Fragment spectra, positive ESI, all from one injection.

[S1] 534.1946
Mz 59.0494 Int 5 C3H7O+;
Mz 69.0332 Int 88 C4H5O+;
Mz 69.0696 Int 7 C5H9+;
Mz 87.0439 Int 7 C4H7O2+;
Mz 103.0391 Int 3;
Mz 117.0543 Int 100 C5H9O3+;
Mz 135.0658 Int 5 C5H11O4+;
Mz 149.0231 Int 56 C8H5O3+;
Mz 155.0701 Int 93 C8H11O3+;
Mz 163.0386 Int 21 C9H7O3+;
Mz 167.0343 Int 3;
Mz 173.0807 Int 8 C8H13O4+;
Mz 193.0501 Int 5;
Mz 197.1722 Int 2;
Mz 207.0639 Int 6 C11H11O4+;
Mz 217.0854 Int 17 C13H13O3+;
Mz 224.8505 Int 1;
Mz 233.2627 Int 1;
Mz 235.0960 Int 80 C13H15O4+;
Mz 241.1078 Int 5;
Mz 253.1078 Int 3;
Mz 259.1189 Int 5;
Mz 265.0984 Int 1;
Mz 283.0807 Int 28 C13H15O7+;
Mz 303.7177 Int 2;
Mz 345.1573 Int 4;
Mz 351.1437 Int 27 C18H23O7+;
Mz 383.1111 Int 25 C21H19O7+;
Mz 383.1498 Int 1;
Mz 385.1293 Int 2;
Mz 401.1219 Int 27 C21H21O8+;
Mz 415.1378 Int 49 C22H23O8+;
Mz 427.1374 Int 16 C23H23O8+;
Mz 441.1524 Int 7 C24H25O8+ (loss of C2H7NO3);
Mz 499.1611 Int 11;
Mz 502.1743 Int 2
Annotation: The ion is C26H32NO11+. RT = 991 s

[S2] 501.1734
Mz 69.0696 Int 7 C5H9+;
Mz 149.0231 Int 100 C8H5O3+;
Mz 167.0336 Int 2;
Mz 171.0437 Int 1;
Mz 185.0589 Int 4;
Mz 189.0540 Int 6 C11H9O3+;
Mz 193.0493 Int 4;
Mz 203.0695 Int 4;
Mz 207.0653 Int 2;
Mz 217.0855 Int 16 C13H13O3+;
Mz 221.0809 Int 1;
Mz 233.0802 Int 3;
Mz 235.0960 Int 34 C13H15O4+;
Mz 249.0749 Int 7 C13H13O5+;
Mz 253.1058 Int 2;
Mz 267.0861 Int 3;
Mz 289.1434 Int 3;
Mz 335.1483 Int 14 C18H23O6+;
Mz 341.0652 Int 8 C18H13O7+;
Mz 383.1119 Int 36 C21H19O7+;
Mz 385.0916 Int 6 C20H17O8+;
Mz 401.1224 Int 39 C21H21O8+;
Mz 443.1319 Int 6 C23H23O9+ (loss of C3H6O);
Mz 501.1680 Int 2
Annotation: The ion is C26H29O10+. RT = 993 s

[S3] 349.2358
Mz 93.0693 Int 4;
Mz 95.0851 Int 5 C7H11+;
Mz 105.0696 Int 4;
Mz 109.1009 Int 5 C8H13+;
Mz 119.0851 Int 6 C9H11+;
Mz 121.1008 Int 7 C9H13+;
Mz 131.0851 Int 8 C10H11+;
Mz 133.1010 Int 8 C10H13+;
Mz 135.0802 Int 3;
Mz 135.1163 Int 6 C10H15+;
Mz 145.1006 Int 8 C11H13+;
Mz 147.1165 Int 6 C11H15+;
Mz 155.1063 Int 3;
Mz 157.1008 Int 5 C12H13+;
Mz 159.1166 Int 11 C12H15+;
Mz 161.1323 Int 10 C12H17+;
Mz 163.1479 Int 5 C12H19+;
Mz 169.1008 Int 5 C13H13+;
Mz 171.1167 Int 6 C13H15+;
Mz 173.1320 Int 17 C13H17+;
Mz 175.1477 Int 7 C13H19+;
Mz 183.1162 Int 7 C14H15+;
Mz 187.1109 Int 3;
Mz 187.1475 Int 5 C14H19+;
Mz 197.1319 Int 6;
Mz 201.1273 Int 5 C14H17O+;
Mz 211.1479 Int 5;
Mz 213.1632 Int 12 C16H21+;
Mz 215.1425 Int 5 C15H19O+;
Mz 215.1789 Int 78 C16H23+;
Mz 229.1626 Int 5;
Mz 229.1944 Int 47 C17H25+;
Mz 239.1789 Int 43 C18H23+;
Mz 257.1893 Int 100 C18H25O+ (loss of C3H8O3);
Mz 275.1996 Int 10 C18H27O2+ (loss of C3H6O2);
Mz 349.2363 Int 61 C21H33O4+ precursor
Annotation: The ion is C21H33O4+. RT = 996 s

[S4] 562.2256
Mz 73.0283 Int 1;
Mz 86.0962 Int 3;
Mz 104.1066 Int 100;
Mz 132.1016 Int 33;
Mz 141.0905 Int 4;
Mz 149.0228 Int 5 C8H5O3+;
Mz 178.1072 Int 10 C7H16NO4+;
Mz 193.0491 Int 8 C10H9O4+;
Mz 217.0855 Int 2;
Mz 251.0912 Int 1;
Mz 252.1442 Int 2;
Mz 253.0698 Int 1;
Mz 279.1225 Int 4;
Mz 293.1015 Int 11 C15H17O6+;
Mz 309.1342 Int 3;
Mz 335.1476 Int 3;
Mz 359.0737 Int 2;
Mz 427.1389 Int 3;
Mz 527.1895 Int 2
Annotation: Tentative composition C28H36NO11+. RT = 999 s

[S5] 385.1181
Mz 149.0230 Int 11;
Mz 178.0772 Int 1;
Mz 211.1113 Int 1;
Mz 251.0461 Int 2;
Mz 273.0670 Int 3;
Mz 327.0774 Int 4;
Mz 339.0773 Int 21 C19H16O4P+ (loss of C2H6O);
Mz 341.0646 Int 4;
Mz 367.1085 Int 100 C21H20O4P+ (loss of H2O)
Annotation: Ion C21H22O5P+, likely [M+H]+ of C21H21O5P; structure open. RT = 1000 s

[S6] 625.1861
Mz 149.0234 Int 1 C8H5O3+;
Mz 193.0482 Int 1 C10H9O4+;
Mz 217.0851 Int 1 C13H13O3+;
Mz 249.0736 Int 1 C11H14NaO5+;
Mz 257.0777 Int 2 C13H14NaO4+;
Mz 291.0457 Int 1 C12H12NaO7+;
Mz 323.1453 Int 1 C15H24NaO6+;
Mz 335.1479 Int 3 C18H23O6+;
Mz 337.1272 Int 2 C17H21O7+;
Mz 357.1301 Int 1 C18H22NaO6+;
Mz 359.1094 Int 2 C17H20NaO7+;
Mz 375.1401 Int 2 C18H24NaO7+;
Mz 502.1339 Int 1;
Mz 523.1538 Int 1;
Mz 525.1345 Int 7 C25H26NaO11+;
Mz 526.1389 Int 1;
Mz 567.1815 Int 11 C28H32NaO11+ (loss of C2H2O2);
Mz 568.1828 Int 1;
Mz 625.1870 Int 100 C30H34NaO13+ precursor
Annotation: Ion C30H34NaO13+, likely [M+Na]+ of C30H34O13; structure open. RT = 1003 s

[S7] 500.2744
Mz 62.0597 Int 20 C2H8NO+;
Mz 67.0536 Int 6 C5H7+;
Mz 79.0539 Int 9 C6H7+;
Mz 81.0695 Int 11 C6H9+;
Mz 91.0536 Int 14 C7H7+;
Mz 93.0694 Int 12 C7H9+;
Mz 95.0851 Int 10 C7H11+;
Mz 97.0641 Int 6 C6H9O+;
Mz 98.9839 Int 10 H4O4P+;
Mz 105.0692 Int 11 C8H9+;
Mz 107.0848 Int 11 C8H11+;
Mz 109.1006 Int 8 C8H13+;
Mz 117.0693 Int 12 C9H9+;
Mz 119.0852 Int 15 C9H11+;
Mz 121.1009 Int 12 C9H13+;
Mz 129.0542 Int 8 C6H9O3+;
Mz 129.0686 Int 6 C10H9+;
Mz 131.0852 Int 21 C10H11+;
Mz 133.1008 Int 13 C10H13+;
Mz 135.1167 Int 9 C10H15+;
Mz 143.0846 Int 7 C11H11+;
Mz 145.1008 Int 12 C11H13+;
Mz 147.1165 Int 10 C11H15+;
Mz 157.1000 Int 6 C12H13+;
Mz 159.1161 Int 12 C12H15+;
Mz 161.1315 Int 8 C12H17+;
Mz 171.1160 Int 7 C13H15+;
Mz 173.0201 Int 9 C3H10O6P+;
Mz 173.1319 Int 10 C13H17+;
Mz 185.1314 Int 8 C14H17+;
Mz 187.1469 Int 6 C14H19+;
Mz 201.1628 Int 13 C15H21+;
Mz 216.0623 Int 12 C5H15NO6P+;
Mz 267.2092 Int 7 C20H27+;
Mz 328.2625 Int 33 C22H34NO+;
Mz 359.2571 Int 100 C23H35O3+
Annotation: Fragments are those of a lysophosphatidylethanolamine. Mass fits LPE 20:5, C25H42NO7P, as [M+H]+. The chain is known only by its carbons and double bonds. RT = 1006 s

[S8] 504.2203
Mz 54.9255 Int 5;
Mz 58.9501 Int 5;
Mz 65.0450 Int 8;
Mz 69.0694 Int 6 C5H9+;
Mz 82.9383 Int 6;
Mz 137.1556 Int 5;
Mz 143.1359 Int 5;
Mz 148.8380 Int 6;
Mz 149.0231 Int 57 C8H5O3+;
Mz 168.9452 Int 6;
Mz 186.7775 Int 9;
Mz 189.9519 Int 6;
Mz 217.0849 Int 12 C13H13O3+;
Mz 235.0955 Int 100 C13H15O4+;
Mz 253.1072 Int 19 C13H17O5+;
Mz 321.1680 Int 42 C18H25O5+;
Mz 383.1115 Int 35;
Mz 397.9400 Int 7;
Mz 401.1218 Int 48 C21H21O8+;
Mz 445.7975 Int 6;
Mz 469.1843 Int 18 C26H29O8+ (loss of H2O + NH3)
Annotation: Ion C26H34NO9+, likely [M+NH4]+ of C26H30O9; structure open. RT = 1011 s

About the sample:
Source given for the study: environmental samples
MS platform: LTQ Orbitrap Elite
This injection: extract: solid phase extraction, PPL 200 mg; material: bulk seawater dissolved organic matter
Title: IIN - SeaScape2019 Bloom1+2 Bulk Water Community Metabolome (DOM)
